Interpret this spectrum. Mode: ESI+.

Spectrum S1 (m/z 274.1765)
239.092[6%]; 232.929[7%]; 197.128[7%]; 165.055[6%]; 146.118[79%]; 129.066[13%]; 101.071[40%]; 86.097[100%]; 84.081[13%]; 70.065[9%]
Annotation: C12H24N3O4+; most likely C12H23N3O4 as [M+H]+. No structure assigned. Class: Carboxylic acids and derivatives. RT = 2.1 min.
Peak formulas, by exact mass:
  197.128: C10H17N2O2+ (C2H7NO2 lost)
  146.118: C7H16NO2+
  129.066: C5H9N2O2+
  101.071: C4H9N2O+
  86.097: C5H12N+
  84.081: C5H10N+
  70.065: C4H8N+
